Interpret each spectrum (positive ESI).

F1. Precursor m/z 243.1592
81.0705:12[C6H9+ loss of C7H14O4] 91.0547:6[C7H7+ loss of C6H16O4] 93.0703:3 97.0653:4 105.0703:10[C8H9+ loss of C5H14O4] 107.0859:4[C8H11+ loss of C5H12O4] 109.0651:3 119.0858:9[C9H11+ loss of C4H12O4] 121.1014:7[C9H13+ loss of C4H10O4] 123.1170:12[C9H15+ loss of C4H8O4] 133.1013:4[C10H13+ loss of C3H10O4] 147.1169:66[C11H15+ loss of C2H8O4] 157.1012:12[C12H13+ loss of CH10O4] 165.1275:32[C11H17O+ loss of C2H6O3] 175.1118:19[C12H15O+ loss of CH8O3] 193.1224:14[C12H17O2+ loss of CH6O2] 211.1327:6[C12H19O3+ loss of CH4O] 229.1435:100[C12H21O4+ loss of CH2]
Interpretation: Ion formula C13H23O4+; adduct and structure open. Retention 7.3 min.

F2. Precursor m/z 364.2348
79.0549:4[C6H7+] 81.0706:6[C6H9+] 83.0862:9[C6H11+] 93.0706:4[C7H9+] 95.0862:19[C7H11+] 97.1018:35[C7H13+] 99.0810:5[C6H11O+] 107.0861:10[C8H11+] 109.1018:3 111.0810:2 113.0966:6[C7H13O+] 121.1015:2 123.0808:7[C8H11O+] 125.0964:53[C8H13O+] 135.0806:7[C9H11O+] 141.0912:7[C8H13O2+] 143.1071:4 153.0910:8[C9H13O2+] 171.1018:23[C9H15O3+ loss of C8H19NO4] 185.1177:2 189.1124:100[C9H17O4+ loss of C8H17NO3] 265.1802:3 283.1910:43[C16H27O4+ loss of CH7NO3] 300.2028:4 301.2015:14[C16H29O5+ loss of CH5NO2] 311.1863:4 328.1922:2 329.1963:42[C17H29O6+ loss of H2O + NH3] 346.2015:3 346.2391:3
Interpretation: Ion C17H34NO7+, likely [M+NH4]+ of C17H30O7; structure open. Retention 7.1 min.

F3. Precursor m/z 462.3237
81.0695:6[C6H9+] 90.0545:11 93.0694:4[C7H9+] 95.0850:7[C7H11+] 105.0704:5[C8H9+] 106.0503:4 107.0860:6[C8H11+] 109.1017:7[C8H13+] 119.0859:4[C9H11+] 121.1015:5[C9H13+] 133.1015:5[C10H13+] 135.1170:5[C10H15+] 136.0621:4 145.1013:37[C11H13+] 147.1169:9[C11H15+] 149.1326:16[C11H17+] 159.1170:7[C12H15+] 161.1327:6[C12H17+] 163.1483:4[C12H19+] 185.1328:4[C14H17+] 199.1482:10[C15H19+] 201.1640:10[C15H21+] 213.1643:8[C16H21+] 215.1796:10[C16H23+] 227.1443:4[C16H19O+] 227.1793:7[C17H23+] 245.1540:6[C16H21O2+] 304.2267:4 309.2578:100[C23H33+ loss of C4H11NO5] 319.2425:9[C24H31+ loss of C3H13NO5] 337.2528:25[C24H33O+ loss of C3H11NO4] 355.2634:53[C24H35O2+ loss of C3H9NO3] 373.2740:19[C24H37O3+ loss of C3H7NO2] 426.3030:6[C27H40NO3+ loss of 2 H2O] 444.3126:23[C27H42NO4+ loss of H2O] 462.3233:82[C27H44NO5+ (precursor)]
Interpretation: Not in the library, but it fragments like methyl (3alpha)-3-hydroxy-12-oxocholan-24-oate (COC(=O)CCC(C)C1CCC2C3CCC4CC(O)CCC4(C)C3CC(=O)C12C) offset by +57.0215 = +C2H3NO. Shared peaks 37, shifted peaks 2. Likely C27H43NO5, observed as [M+H]+. Retention 7.3 min.

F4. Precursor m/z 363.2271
81.0707:3 95.0861:2 150.0550:4[C8H8NO2+] 160.0758:2 161.0711:6[C9H9N2O+] 164.0708:5[C9H10NO2+ loss of C11H21NO2] 167.0707:2 178.0499:2 188.0708:12[C11H10NO2+ loss of C9H21NO2] 190.0501:5[C10H8NO3+ loss of C10H23NO] 195.0768:3 206.0815:4[C11H12NO3+ loss of C9H19NO] 207.0767:79[C10H11N2O3+ loss of C10H20O] 317.2220:3[C19H29N2O2+ loss of CH2O2] 318.2069:5[C19H28NO3+ loss of CH3NO] 345.2054:2 346.2018:8[C20H28NO4+ loss of NH3] 363.2269:100[C20H31N2O4+ (precursor)]
Interpretation: Formula only (level 4): C20H30N2O4, [M+H]+. Retention 7.0 min.

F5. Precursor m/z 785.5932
81.0706:17[C6H9+] 93.0705:2 95.0861:5[C7H11+] 105.0703:2 107.0860:3 109.1015:3 119.0860:2 121.1016:4 133.1015:3 135.1171:10[C10H15+] 147.1169:4[C11H15+] 149.1327:4[C11H17+] 161.1327:15[C12H17+] 163.1485:3 175.1484:6[C13H19+] 181.1226:4 189.1641:5[C14H21+] 195.1382:3 201.1640:4 203.1796:3 207.1381:3 215.1798:5[C16H23+] 221.1539:9[C14H21O2+] 229.1949:2 243.2110:3 247.1695:4[C16H23O2+] 275.2008:6[C18H27O2+] 321.2578:3 339.2682:6[C24H35O+] 357.2792:100[C24H37O2+] 358.2822:4
Interpretation: Ion formula C48H81O8+; adduct and structure open. Retention 7.6 min.
Chance of each structure for C24H40O4 [2M+H]+: Hyodeoxycholic acid, CC(CCC(=O)O)C1CCC2C3CC(O)C4CC(O)CCC4(C)C3CCC12C (30%); ChenoDeoxyCholic acid, CC(CCC(=O)O)C1CCC2C3C(O)CC4CC(O)CCC4(C)C3CCC12C (12%); CC(CCC(=O)O)C1CCC2C3CCC4CC(O)CCC4(C)C3C(O)CC12C (4%); not listed (54%)

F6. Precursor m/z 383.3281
79.0549:4[C6H7+] 81.0706:16[C6H9+] 83.0862:4[C6H11+] 91.0548:5[C7H7+] 93.0705:8[C7H9+] 95.0862:13[C7H11+] 98.0607:5[C5H8NO+] 99.0810:4[C6H11O+] 105.0703:5[C8H9+] 107.0861:7[C8H11+] 109.1017:8[C8H13+] 119.0860:9[C9H11+] 121.1017:8[C9H13+] 133.1015:8[C10H13+] 135.1172:5[C10H15+] 136.1122:5[C9H14N+] 147.0809:5[C10H11O+] 147.1169:4[C11H15+] 149.1328:4[C11H17+] 159.1170:3 161.1326:6[C12H17+] 231.2110:7 249.2222:4 259.2058:11 267.2318:4 277.2168:4 329.2484:3 330.2793:9[C22H36NO+ loss of 2 H2O + NH3] 347.1858:3 347.2251:3 347.3038:5 348.2901:48[C22H38NO2+ loss of H2O + NH3] 365.2310:11 365.3167:100[C22H41N2O2+ loss of H2O] 366.3005:15[C22H40NO3+ loss of NH3] 383.3285:60[C22H43N2O3+ (precursor)]
Interpretation: Ion C22H43N2O3+, likely [M+H]+ of C22H42N2O3; structure open. Retention 7.5 min.

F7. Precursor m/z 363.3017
79.0551:4[C6H7+] 81.0706:9[C6H9+] 83.0862:6[C6H11+] 93.0705:5[C7H9+] 95.0861:7[C7H11+] 105.0703:5[C8H9+] 107.0861:5[C8H11+] 109.1018:6[C8H13+] 119.0858:5[C9H11+] 121.1016:5[C9H13+] 131.0856:4[C10H11+] 133.1014:4[C10H13+] 135.0807:7[C9H11O+] 135.1170:4[C10H15+] 145.1012:5[C11H13+] 147.0808:5[C10H11O+] 147.1169:4[C11H15+] 149.0961:6[C10H13O+] 151.0755:16[C9H11O2+] 159.1166:5[C12H15+] 163.0755:17[C10H11O2+] 165.0912:6[C10H13O2+ loss of C12H26N2] 167.0708:5 175.1119:7[C12H15O+ loss of C10H24N2O] 177.0914:4[C11H13O2+ loss of C11H26N2] 229.1956:5[C17H25+ loss of C5H14N2O2] 246.0810:5 247.0839:11 247.2060:6[C17H27O+ loss of C5H12N2O] 257.1900:7 275.2007:17[C18H27O2+ loss of C4H12N2] 292.2273:30[C18H30NO2+ loss of C4H9N] 345.1670:4 345.2067:4 346.2742:54[C22H36NO2+ loss of NH3] 363.3011:100[C22H39N2O2+ (precursor)]
Interpretation: Ion formula C22H39N2O2+; adduct and structure open. Retention 7.2 min.

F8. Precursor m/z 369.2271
79.0549:4[C6H7+] 81.0705:8[C6H9+] 83.0862:4 84.0814:8 91.0548:4[C7H7+] 93.0704:7[C7H9+] 95.0861:6[C7H11+] 97.1017:10[C7H13+] 107.0859:8[C8H11+] 109.1016:10[C8H13+] 119.0859:5[C9H11+] 121.1014:5[C9H13+] 125.0963:13[C8H13O+] 131.0857:4[C10H11+] 133.1014:15[C10H13+] 135.0807:5[C9H11O+] 135.1170:5[C10H15+] 137.0962:8[C9H13O+] 145.1013:4[C11H13+] 151.1118:13[C10H15O+] 153.0911:27[C9H13O2+] 161.0962:4[C11H13O+] 171.1017:4[C9H15O3+ loss of C11H18O3] 179.1067:4[C11H15O2+ loss of C9H18O4] 189.1122:13[C9H17O4+ loss of C11H16O2] 259.2056:6[C18H27O+ loss of C2H6O5] 269.1901:8[C19H25O+ loss of CH8O5] 277.2161:6[C18H29O2+ loss of C2H4O4] 287.2005:45[C19H27O2+ loss of CH6O4] 297.1849:10[C20H25O2+ loss of H8O4] 305.2111:55[C19H29O3+ loss of CH2O2 + H2O] 315.1955:38[C20H27O3+ loss of 3 H2O] 323.2217:11[C19H31O4+ loss of CH2O2] 333.2060:100[C20H29O4+ loss of 2 H2O] 351.2165:25[C20H31O5+ loss of H2O] 369.2248:10[C20H33O6+ (precursor)]
Interpretation: Ion formula C20H33O6+; adduct and structure open. Retention 6.9 min.

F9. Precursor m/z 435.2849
79.0550:3 81.0706:8[C6H9+] 93.0705:6[C7H9+] 95.0609:2 95.0861:6[C7H11+] 97.0654:3 97.1018:3 107.0861:3 109.1017:3 121.0400:23[C6H5N2O+] 121.1016:11[C9H13+] 124.0398:2 136.0619:2 139.0504:86[C6H7N2O2+] 139.1119:9[C9H15O+] 149.0963:2 203.1278:4[C10H19O4+] 279.2325:3 391.2951:2 417.2749:24[C24H37N2O4+ loss of H2O] 435.2839:100[C24H39N2O5+ (precursor)]
Interpretation: Ion formula C24H39N2O5+; adduct and structure open. Retention 7.4 min.

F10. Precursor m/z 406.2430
81.0705:2 83.0862:6[C6H11+] 93.0704:2 97.1017:20[C7H13+] 107.0860:6[C8H11+] 109.1016:18[C8H13+] 125.0964:34[C8H13O+] 135.0807:3 137.0964:2 143.1068:3 153.0912:4[C9H13O2+] 155.1068:31[C9H15O2+] 171.1017:22[C9H15O3+] 173.1174:54[C9H17O3+] 189.1123:100[C9H17O4+] 201.1122:2 325.2002:5[C18H29O5+ loss of CH7NO3] 335.2114:3 343.2118:4 353.2270:2 371.2054:3
Interpretation: Ion C19H36NO8+, likely [M+NH4]+ of C19H32O8; structure open. Retention 6.9 min.
Chance of each structure for C19H32O8 [M+NH4]+: 9-(8-carboxyoctanoyloxymethoxy)-9-oxononanoic acid, O=C(O)CCCCCCCC(=O)OCOC(=O)CCCCCCCC(=O)O (20%); O=C(O)CCCCCCCC(=O)OC(CCCCCCCC(=O)O)C(=O)O (in silico) (3%); not listed (77%)

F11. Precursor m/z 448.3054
81.0706:11[C6H9+] 93.0704:8[C7H9+] 95.0861:13[C7H11+] 97.0653:33[C6H9O+] 107.0860:12[C8H11+] 119.0859:10[C9H11+] 121.1015:11[C9H13+] 133.1014:14[C10H13+] 135.1169:10[C10H15+] 136.1122:39[C9H14N+] 145.1013:25[C11H13+] 147.1169:15[C11H15+] 149.1326:12[C11H17+] 152.0569:19 157.1012:9[C12H13+] 159.1170:22[C12H15+] 161.1326:9[C12H17+] 163.1119:13[C11H15O+] 171.1168:9[C13H15+] 175.1119:12[C12H15O+] 177.1276:27[C12H17O+] 229.1590:10[C16H21O+] 290.2115:11[C18H28NO2+ loss of C8H14O3] 309.2576:47[C23H33+ loss of C3H9NO5] 313.2160:10[C21H29O2+ loss of C5H13NO3] 317.2268:9[C24H29+ loss of C2H13NO5] 330.2064:14[C20H28NO3+ loss of C6H14O2] 335.2371:54[C24H31O+ loss of C2H11NO4] 337.2528:13[C24H33O+ loss of C2H9NO4] 348.2171:62[C20H30NO4+ loss of C6H12O] 353.2477:100[C24H33O2+ loss of C2H9NO3] 355.2634:28[C24H35O2+ loss of C2H7NO3] 371.2583:76[C24H35O3+ loss of C2H7NO2] 389.2689:53[C24H37O4+ loss of C2H5NO] 430.2997:11 448.3074:31[C26H42NO5+ (precursor)]
Interpretation: Ion formula C26H42NO5+; adduct and structure open. Class: Steroids and steroid derivatives. Retention 7.1 min.

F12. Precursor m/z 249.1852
79.0550:17[C6H7+ loss of C10H18O2] 81.0706:18[C6H9+ loss of C10H16O2] 83.0862:7[C6H11+ loss of C10H14O2] 91.0549:14[C7H7+ loss of C9H18O2] 93.0705:34[C7H9+ loss of C9H16O2] 95.0496:3 95.0861:16[C7H11+ loss of C9H14O2] 97.0654:3[C6H9O+ loss of C10H16O] 99.0810:4[C6H11O+ loss of C10H14O] 105.0704:8[C8H9+ loss of C8H16O2] 107.0860:24[C8H11+ loss of C8H14O2] 109.1018:6[C8H13+ loss of C8H12O2] 111.0810:3[C7H11O+ loss of C9H14O] 117.0702:3[C9H9+ loss of C7H16O2] 119.0859:12[C9H11+ loss of C7H14O2] 121.1016:50[C9H13+ loss of C7H12O2] 123.0808:4[C8H11O+ loss of C8H14O] 131.0857:7[C10H11+ loss of C6H14O2] 133.1014:15[C10H13+ loss of C6H12O2] 135.0806:4[C9H11O+ loss of C7H14O] 135.1171:22[C10H15+ loss of C6H10O2] 137.0962:14[C9H13O+ loss of C7H12O] 145.1015:3[C11H13+ loss of C5H12O2] 147.1170:11[C11H15+ loss of C5H10O2] 149.0964:9[C10H13O+ loss of C6H12O] 149.1331:3 151.1119:9[C10H15O+ loss of C6H10O] 153.0912:7[C9H13O2+ loss of C7H12] 165.1281:3 167.1069:3 189.1640:5[C14H21+ loss of C2H4O2] 203.1435:3[C14H19O+ loss of C2H6O] 203.1795:6[C15H23+ loss of CH2O2] 213.1645:11[C16H21+ loss of 2 H2O] 231.1747:17[C16H23O+ loss of H2O] 249.1851:100[C16H25O2+ (precursor)]
Interpretation: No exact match. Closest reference: FA 18:4;O ([M+H-H2O]+ 275.2006), shifted by -26.0157 (-C2H2). 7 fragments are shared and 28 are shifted. That gives C16H25O2+. Treat the relationship as a lead only. Retention 7.7 min.

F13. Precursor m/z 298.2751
79.0550:4[C6H7+] 81.0706:22[C6H9+] 82.0739:6 83.0862:10[C6H11+] 88.1127:13[C5H14N+] 91.0549:3[C7H7+] 93.0705:6[C7H9+] 95.0862:23[C7H11+] 96.0895:8 97.0654:3[C6H9O+] 97.1018:6[C7H13+] 105.0703:3[C8H9+ loss of C10H27NO2] 107.0862:6[C8H11+ loss of C10H25NO2] 108.0894:3 109.1016:13[C8H13+ loss of C10H23NO2] 110.1049:6 119.0860:3[C9H11+ loss of C9H25NO2] 121.1016:6[C9H13+ loss of C9H23NO2] 122.1049:3 123.1171:7[C9H15+ loss of C9H21NO2] 124.1206:4 133.1015:3[C10H13+ loss of C8H23NO2] 135.1170:5[C10H15+ loss of C8H21NO2] 136.1206:3 137.1329:2 147.1170:5[C11H15+ loss of C7H21NO2] 148.1207:3 149.1329:2[C11H17+ loss of C7H19NO2] 161.1327:3[C12H17+ loss of C6H19NO2] 162.1362:2 174.1357:2 244.2143:5 262.2249:12 280.2343:35 280.2638:59[C18H34NO+ loss of H2O] 298.2741:100[C18H36NO2+ (precursor)]
Interpretation: Ion formula C18H36NO2+; adduct and structure open. Retention 7.4 min.

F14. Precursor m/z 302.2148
79.0549:4[C6H7+] 81.0706:33[C6H9+] 83.0862:15[C6H11+] 85.0654:3 85.1019:2 91.0548:6[C7H7+] 93.0705:8[C7H9+] 95.0861:40[C7H11+] 97.0652:3 97.1017:12[C7H13+] 105.0704:6[C8H9+ loss of C8H23NO2S] 107.0860:12[C8H11+ loss of C8H21NO2S] 109.1017:37[C8H13+ loss of C8H19NO2S] 111.1173:5[C8H15+ loss of C8H17NO2S] 119.0859:13[C9H11+ loss of C7H21NO2S] 121.1015:7[C9H13+ loss of C7H19NO2S] 123.0808:5[C8H11O+ loss of C8H21NOS] 123.1172:13[C9H15+ loss of C7H17NO2S] 125.0964:4 133.1015:19[C10H13+ loss of C6H19NO2S] 135.1171:4[C10H15+ loss of C6H17NO2S] 137.0963:7[C9H13O+ loss of C7H19NOS] 141.0910:2 147.1170:10[C11H15+ loss of C5H17NO2S] 149.1327:5[C11H17+ loss of C5H15NO2S] 151.1120:5[C10H15O+ loss of C6H17NOS] 161.1327:6[C12H17+ loss of C4H15NO2S] 163.1483:10[C12H19+ loss of C4H13NO2S] 165.1640:100[C12H21+ loss of C4H11NO2S] 189.1640:66[C14H21+ loss of C2H11NO2S] 207.1746:39[C14H23O+ loss of C2H9NOS] 225.1853:4[C14H25O2+ loss of C2H7NS] 285.1884:24[C16H29O2S+ loss of NH3] 302.2154:4[C16H32NO2S+ (precursor)]
Interpretation: Tentative composition C16H32NO2S+. Retention 7.7 min.

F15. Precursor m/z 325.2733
81.0705:68[C6H9+] 83.0862:67[C6H11+] 93.0704:17[C7H9+] 95.0861:100[C7H11+] 97.0653:24[C6H9O+] 97.1017:25[C7H13+] 107.0859:28[C8H11+] 109.1016:85[C8H13+] 111.0808:21[C7H11O+] 111.1172:12[C8H15+] 119.0858:13[C9H11+] 121.1015:66[C9H13+] 123.1171:45[C9H15+] 133.1013:12[C10H13+ loss of C10H24O3] 135.1170:34[C10H15+ loss of C10H22O3] 137.1326:26[C10H17+ loss of C10H20O3] 147.1170:12[C11H15+ loss of C9H22O3] 149.1326:16[C11H17+ loss of C9H20O3] 151.1119:11[C10H15O+ loss of C10H22O2] 151.1482:16[C11H19+ loss of C9H18O3] 159.1169:10[C12H15+ loss of C8H22O3] 161.1326:11[C12H17+ loss of C8H20O3] 163.1118:18[C11H15O+ loss of C9H22O2] 165.1638:11[C12H21+ loss of C8H16O3] 169.1225:11[C10H17O2+ loss of C10H20O] 177.1275:11[C12H17O+ loss of C8H20O2] 179.1794:13[C13H23+ loss of C7H14O3] 181.1224:25[C11H17O2+ loss of C9H20O] 191.1793:10[C14H23+ loss of C6H14O3] 215.1795:15 247.2422:17[C18H31+ loss of C2H6O3] 251.2006:11[C16H27O2+ loss of C4H10O] 271.2418:14[C20H31+ loss of 3 H2O] 289.1801:12 289.2517:13 307.2629:34[C20H35O2+ loss of H2O]
Interpretation: Ion formula C20H37O3+; adduct and structure open. Retention 7.8 min.

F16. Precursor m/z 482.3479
75.0271:24 81.0706:8[C6H9+] 92.0536:7 93.0705:6[C7H9+] 95.0862:12[C7H11+] 107.0861:6[C8H11+] 109.1017:7[C8H13+] 121.1017:7[C9H13+] 143.0858:6[C11H11+] 145.1014:13[C11H13+] 157.1012:6[C12H13+] 159.1168:7[C12H15+] 161.1328:5[C12H17+] 169.1013:12[C13H13+] 171.1170:6[C13H15+] 195.1171:5[C15H15+] 197.1328:10[C15H17+] 211.1485:5[C16H19+] 213.1635:5[C16H21+] 223.1491:6[C17H19+] 225.1643:9[C17H21+] 249.1652:7[C19H21+] 251.1807:12[C19H23+] 269.1902:13 285.1852:16 287.2010:6 311.2008:29 329.2108:9 375.2690:7 393.2791:77[C27H37O2+ loss of H11NO4] 411.2894:100[C27H39O3+ loss of H9NO3] 428.2963:6 429.3004:58[C27H41O4+ loss of 2 H2O + NH3] 446.3079:10 447.3105:26[C27H43O5+ loss of H2O + NH3] 482.3497:10[C27H48NO6+ (precursor)]
Interpretation: Ion C27H48NO6+, likely [M+NH4]+ of C27H44O6; structure open. Class: Steroids and steroid derivatives. Retention 6.9 min.

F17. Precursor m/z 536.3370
79.0548:2 81.0707:6 84.0814:3 91.0551:3[C7H7+] 93.0704:4[C7H9+] 95.0862:6[C7H11+] 97.1017:2 103.0549:2[C8H7+] 105.0705:3[C8H9+] 107.0863:4[C8H11+] 109.1017:4[C8H13+] 119.0860:3[C9H11+] 120.0812:87[C8H10N+] 121.1017:3[C9H13+] 125.0967:3 133.1017:3[C10H13+] 135.1170:2 145.1011:3[C11H13+] 147.1170:2[C11H15+] 149.0602:3[C9H9O2+] 149.0962:2 159.1170:4[C12H15+] 161.1322:3[C12H17+] 166.0865:100[C9H12NO2+] 173.1329:3[C13H17+] 175.1120:2[C12H15O+] 210.1502:3 317.2278:3[C24H29+] 335.2381:8[C24H31O+] 353.2473:4[C24H33O2+ loss of C9H13NO3] 363.3005:2 383.3315:2 385.3390:2 465.2903:6 500.3073:5 518.3143:9
Interpretation: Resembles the [M+H-H2O]+ spectrum of Phe-gMCA (CC(CCC(=O)NC(Cc1ccccc1)C(=O)O)C1CCC2C3C(O)C(O)C4CC(O)CCC4(C)C3CCC12C, m/z 538.3527); the precursor differs by -H2. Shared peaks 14, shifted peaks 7. That gives C33H46NO5+. The formula is firmer than the structure. Retention 7.8 min.

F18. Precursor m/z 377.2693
81.0706:3 93.0704:3 95.0861:5[C7H11+] 105.0704:2 107.0860:4 111.0809:4 119.0859:4 121.1016:3 133.1014:3 135.1171:3 143.0857:3 145.1014:3 147.1169:3 159.1171:3 171.1171:3 185.1326:4 187.1482:3 199.1483:3 213.1638:3 215.1434:4 241.1588:10 255.2112:3 265.1955:4[C20H25+ loss of C3H12O4] 267.1746:2 281.1906:3 281.2266:4 283.2060:6[C20H27O+ loss of C3H10O3] 283.2422:4[C21H31+ loss of C2H6O4] 295.2421:5[C22H31+ loss of CH6O4] 305.2266:9[C23H29+ loss of H8O4] 313.2526:5[C22H33O+ loss of CH2O2 + H2O] 323.2372:34[C23H31O+ loss of 3 H2O] 331.2633:8[C22H35O2+ loss of CH2O2] 341.2474:20[C23H33O2+ loss of 2 H2O] 359.2582:100[C23H35O3+ loss of H2O] 377.2726:6[C23H37O4+ (precursor)]
Interpretation: Ion formula C23H37O4+; adduct and structure open. Retention 7.5 min.

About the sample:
Species: Mus musculus
Instrument: Q Exactive
Preparation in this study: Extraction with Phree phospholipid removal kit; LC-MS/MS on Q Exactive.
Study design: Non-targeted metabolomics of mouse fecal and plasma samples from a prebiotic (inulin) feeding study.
This injection: treatment: inulin prebiotic; material: feces; extract: Phree phospholipid removal kit
Study: Plasma and Fecal Samples
Accession: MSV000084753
